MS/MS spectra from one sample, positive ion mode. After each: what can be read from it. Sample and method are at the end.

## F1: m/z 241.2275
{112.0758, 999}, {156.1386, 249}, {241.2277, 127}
Composition C14H29N2O+; not identified further. (p = 0.99). tR 624 s.
Possible structures for C14H28N2O [M+H]+ (probability): N,N-dibutylpiperidine-1-carboxamide, CCCCN(CCCC)C(=O)N1CCCCC1 (30%); not listed (70%)
Fragment ions: m/z 241.2277 C14H29N2O+ precursor; m/z 156.1386 C9H18NO+; m/z 112.0758 C6H10NO+

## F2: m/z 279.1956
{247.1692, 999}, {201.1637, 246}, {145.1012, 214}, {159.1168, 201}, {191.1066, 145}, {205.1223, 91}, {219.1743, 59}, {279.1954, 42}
Composition C17H27O3+; not identified further. (p = 1.00). tR 614 s.
Fragment ions: m/z 279.1954 C17H27O3+ precursor; m/z 247.1692 C16H23O2+; m/z 219.1743 C15H23O+; m/z 205.1223 C13H17O2+; m/z 201.1637 C15H21+; m/z 191.1066 C12H15O2+; m/z 159.1168 C12H15+; m/z 145.1012 C11H13+

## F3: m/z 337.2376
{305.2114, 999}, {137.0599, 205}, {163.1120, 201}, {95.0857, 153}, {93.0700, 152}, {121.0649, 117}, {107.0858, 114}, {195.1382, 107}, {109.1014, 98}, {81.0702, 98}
Composition C20H33O4+; not identified further. (p = 1.00). tR 621 s.
Fragment ions: m/z 305.2114 C19H29O3+; m/z 195.1382 C12H19O2+; m/z 163.1120 C11H15O+; m/z 137.0599 C8H9O2+; m/z 121.0649 C8H9O+; m/z 109.1014 C8H13+; m/z 107.0858 C8H11+; m/z 95.0857 C7H11+; m/z 93.0700 C7H9+; m/z 81.0702 C6H9+

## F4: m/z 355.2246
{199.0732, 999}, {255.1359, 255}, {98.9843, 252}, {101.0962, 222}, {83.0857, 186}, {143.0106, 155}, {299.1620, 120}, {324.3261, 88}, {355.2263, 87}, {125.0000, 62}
Likely formula C16H35O6P ([M+H]+, ion C16H36O6P+). Class: Organic phosphoric acids and derivatives. (p = 0.98). tR 615 s.
Possible structures for C16H35O6P [M+H]+ (probability): CCCCOCCOP(=O)(OCCCC)OCCOCCCC (in silico) (22%); not listed (78%)
Fragment ions: m/z 355.2263 C16H36O6P+ precursor; m/z 299.1620 C12H28O6P+; m/z 255.1359 C10H24O5P+; m/z 199.0732 C6H16O5P+; m/z 143.0106 C2H8O5P+; m/z 125.0000 C2H6O4P+; m/z 101.0962 C6H13O+; m/z 98.9843 H4O4P+; m/z 83.0857 C6H11+

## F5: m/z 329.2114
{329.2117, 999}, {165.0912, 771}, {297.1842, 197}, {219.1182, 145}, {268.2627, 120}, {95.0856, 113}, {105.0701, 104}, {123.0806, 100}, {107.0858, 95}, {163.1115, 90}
Composition C21H29O3+; not identified further. (p = 1.00). tR 632 s.
Fragment ions: m/z 329.2117 C21H29O3+ precursor; m/z 297.1842 C20H25O2+; m/z 165.0912 C10H13O2+; m/z 163.1115 C11H15O+; m/z 123.0806 C8H11O+; m/z 107.0858 C8H11+; m/z 105.0701 C8H9+; m/z 95.0856 C7H11+

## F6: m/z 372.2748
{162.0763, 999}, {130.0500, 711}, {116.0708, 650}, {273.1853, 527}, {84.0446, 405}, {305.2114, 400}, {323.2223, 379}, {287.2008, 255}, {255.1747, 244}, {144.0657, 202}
Likely formula C20H37NO5 ([M+H]+, ion C20H38NO5+). Class: Carboxylic acids and derivatives. (p = 0.95). tR 629 s.
Fragment ions: m/z 323.2223 C19H31O4+; m/z 305.2114 C19H29O3+; m/z 287.2008 C19H27O2+; m/z 273.1853 C18H25O2+; m/z 255.1747 C18H23O+; m/z 162.0763 C6H12NO4+; m/z 144.0657 C6H10NO3+; m/z 130.0500 C5H8NO3+; m/z 116.0708 C5H10NO2+; m/z 84.0446 C4H6NO+

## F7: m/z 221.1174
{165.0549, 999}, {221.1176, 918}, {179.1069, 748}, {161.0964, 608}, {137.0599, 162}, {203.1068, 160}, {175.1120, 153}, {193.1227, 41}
Composition C13H17O3+; not identified further. (p = 1.00). tR 616 s.
Fragment ions: m/z 221.1176 C13H17O3+ precursor; m/z 203.1068 C13H15O2+; m/z 193.1227 C12H17O2+; m/z 179.1069 C11H15O2+; m/z 175.1120 C12H15O+; m/z 165.0549 C9H9O3+; m/z 161.0964 C11H13O+; m/z 137.0599 C8H9O2+

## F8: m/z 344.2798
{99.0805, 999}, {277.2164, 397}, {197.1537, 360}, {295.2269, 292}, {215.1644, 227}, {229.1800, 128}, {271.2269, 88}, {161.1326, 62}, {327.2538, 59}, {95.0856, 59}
Composition C19H38NO4+; not identified further. (p = 0.99). tR 634 s.
Fragment ions: m/z 327.2538 C19H35O4+; m/z 295.2269 C18H31O3+; m/z 277.2164 C18H29O2+; m/z 271.2269 C16H31O3+; m/z 229.1800 C13H25O3+; m/z 215.1644 C12H23O3+; m/z 197.1537 C12H21O2+; m/z 161.1326 C12H17+; m/z 99.0805 C6H11O+; m/z 95.0856 C7H11+

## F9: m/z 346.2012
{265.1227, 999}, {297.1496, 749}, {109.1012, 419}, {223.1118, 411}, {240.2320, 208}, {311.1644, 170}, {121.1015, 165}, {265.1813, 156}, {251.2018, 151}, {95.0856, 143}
Likely formula C20H24O4 ([M+NH4]+, ion C20H28NO4+). (p = 0.94). tR 615 s.
Fragment ions: m/z 311.1644 C20H23O3+; m/z 297.1496 C19H21O3+; m/z 265.1227 C18H17O2+; m/z 121.1015 C9H13+; m/z 109.1012 C8H13+; m/z 95.0856 C7H11+

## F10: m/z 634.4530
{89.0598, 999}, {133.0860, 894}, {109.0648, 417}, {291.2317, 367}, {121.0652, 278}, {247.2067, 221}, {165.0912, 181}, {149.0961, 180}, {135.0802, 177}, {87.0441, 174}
Level 3: C33H60O10 | [M+NH4]+ | Nonoxynol-9 or isomer | CCCCCCCCCc1ccc(OCCOCCOCCOCCOCCOCCOCCOCCOCCO)cc1. tR 633 s.
Fragment ions: m/z 291.2317 C19H31O2+; m/z 247.2067 C17H27O+; m/z 165.0912 C10H13O2+; m/z 149.0961 C10H13O+; m/z 135.0802 C9H11O+; m/z 133.0860 C6H13O3+; m/z 121.0652 C8H9O+; m/z 89.0598 C4H9O2+; m/z 87.0441 C4H7O2+

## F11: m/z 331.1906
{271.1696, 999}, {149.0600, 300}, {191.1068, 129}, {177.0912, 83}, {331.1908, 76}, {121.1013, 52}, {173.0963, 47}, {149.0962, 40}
Composition C20H27O4+; not identified further. (p = 1.00). tR 617 s.
Fragment ions: m/z 331.1908 C20H27O4+ precursor; m/z 271.1696 C18H23O2+; m/z 191.1068 C12H15O2+; m/z 177.0912 C11H13O2+; m/z 173.0963 C12H13O+; m/z 149.0962 C10H13O+; m/z 149.0600 C9H9O2+; m/z 121.1013 C9H13+

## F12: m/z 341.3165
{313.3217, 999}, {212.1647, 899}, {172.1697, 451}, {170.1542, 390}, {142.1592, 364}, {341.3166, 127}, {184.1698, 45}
Composition C20H41N2O2+; not identified further. (p = 1.00). tR 620 s.
Fragment ions: m/z 341.3166 C20H41N2O2+ precursor; m/z 313.3217 C19H41N2O+; m/z 212.1647 C12H22NO2+; m/z 184.1698 C11H22NO+; m/z 172.1697 C10H22NO+; m/z 170.1542 C10H20NO+; m/z 142.1592 C9H20N+

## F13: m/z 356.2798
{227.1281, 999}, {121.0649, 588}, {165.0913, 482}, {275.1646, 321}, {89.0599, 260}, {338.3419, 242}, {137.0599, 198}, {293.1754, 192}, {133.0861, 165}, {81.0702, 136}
Likely formula C20H34O4 ([M+NH4]+, ion C20H38NO4+). (p = 0.92). tR 620 s.
Fragment ions: m/z 227.1281 C12H19O4+; m/z 165.0913 C10H13O2+; m/z 137.0599 C8H9O2+; m/z 121.0649 C8H9O+; m/z 81.0702 C6H9+

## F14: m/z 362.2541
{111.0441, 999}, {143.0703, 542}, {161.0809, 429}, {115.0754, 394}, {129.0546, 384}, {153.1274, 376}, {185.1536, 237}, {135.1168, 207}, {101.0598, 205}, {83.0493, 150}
Composition C18H36NO6+; not identified further. Class: Fatty Acyls. (p = 1.00). tR 619 s.
Fragment ions: m/z 185.1536 C11H21O2+; m/z 161.0809 C7H13O4+; m/z 153.1274 C10H17O+; m/z 143.0703 C7H11O3+; m/z 135.1168 C10H15+; m/z 129.0546 C6H9O3+; m/z 115.0754 C6H11O2+; m/z 111.0441 C6H7O2+; m/z 101.0598 C5H9O2+; m/z 83.0493 C5H7O+

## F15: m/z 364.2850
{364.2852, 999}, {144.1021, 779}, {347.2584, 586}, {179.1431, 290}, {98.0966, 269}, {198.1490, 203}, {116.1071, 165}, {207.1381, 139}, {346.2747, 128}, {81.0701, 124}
Composition C22H38NO3+; not identified further. (p = 0.97). tR 633 s.
Fragment ions: m/z 364.2852 C22H38NO3+ precursor; m/z 347.2584 C22H35O3+; m/z 346.2747 C22H36NO2+; m/z 207.1381 C13H19O2+; m/z 198.1490 C11H20NO2+; m/z 179.1431 C12H19O+; m/z 144.1021 C7H14NO2+; m/z 116.1071 C6H14NO+; m/z 98.0966 C6H12N+; m/z 81.0701 C6H9+

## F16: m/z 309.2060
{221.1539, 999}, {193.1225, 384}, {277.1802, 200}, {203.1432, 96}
Composition C18H29O4+; not identified further. (p = 0.98). tR 627 s.
Fragment ions: m/z 277.1802 C17H25O3+; m/z 221.1539 C14H21O2+; m/z 203.1432 C14H19O+; m/z 193.1225 C12H17O2+

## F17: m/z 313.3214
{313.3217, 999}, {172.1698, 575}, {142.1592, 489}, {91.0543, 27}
Likely formula C19H40N2O ([M+H]+, ion C19H41N2O+). Class: Carboxylic acids and derivatives. (p = 1.00). tR 627 s.
Possible structures for C19H40N2O [M+H]+ (probability): CCCCCCCCNCCC(=O)NCCCCCCCC (in silico) (10%); not listed (90%)
Fragment ions: m/z 313.3217 C19H41N2O+ precursor; m/z 172.1698 C10H22NO+; m/z 142.1592 C9H20N+; m/z 91.0543 C7H7+

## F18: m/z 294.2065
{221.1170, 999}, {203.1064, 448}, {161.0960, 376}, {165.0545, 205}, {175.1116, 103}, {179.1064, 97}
Composition C17H28NO3+; not identified further. (p = 1.00). tR 615 s.
Fragment ions: m/z 221.1170 C13H17O3+; m/z 179.1064 C11H15O2+; m/z 175.1116 C12H15O+; m/z 165.0545 C9H9O3+; m/z 161.0960 C11H13O+

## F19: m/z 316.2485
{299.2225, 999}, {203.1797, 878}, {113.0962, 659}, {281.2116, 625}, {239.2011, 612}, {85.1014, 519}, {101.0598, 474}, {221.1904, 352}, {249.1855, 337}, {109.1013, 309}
Composition C17H34NO4+; not identified further. (p = 1.00). tR 618 s.
Fragment ions: m/z 299.2225 C17H31O4+; m/z 281.2116 C17H29O3+; m/z 249.1855 C16H25O2+; m/z 239.2011 C15H27O2+; m/z 221.1904 C15H25O+; m/z 203.1797 C15H23+; m/z 113.0962 C7H13O+; m/z 109.1013 C8H13+; m/z 101.0598 C5H9O2+; m/z 85.1014 C6H13+

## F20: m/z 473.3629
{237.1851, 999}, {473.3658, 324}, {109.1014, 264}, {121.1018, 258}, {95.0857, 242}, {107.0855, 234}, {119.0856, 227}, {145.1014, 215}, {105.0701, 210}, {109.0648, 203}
Composition C30H49O4+; not identified further. (p = 1.00). tR 623 s.
Fragment ions: m/z 473.3658 C30H49O4+ precursor; m/z 237.1851 C15H25O2+; m/z 145.1014 C11H13+; m/z 121.1018 C9H13+; m/z 119.0856 C9H11+; m/z 109.1014 C8H13+; m/z 109.0648 C7H9O+; m/z 107.0855 C8H11+; m/z 105.0701 C8H9+; m/z 95.0857 C7H11+

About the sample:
Source given for the study: Ocean Environmental Samples
Acquired on: Q Exactive
Study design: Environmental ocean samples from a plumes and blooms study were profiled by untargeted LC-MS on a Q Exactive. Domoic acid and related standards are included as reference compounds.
Run details: method: Q Exactive LC-MS
Study: 220420 PlumesBlooms EnvMetabOrbi
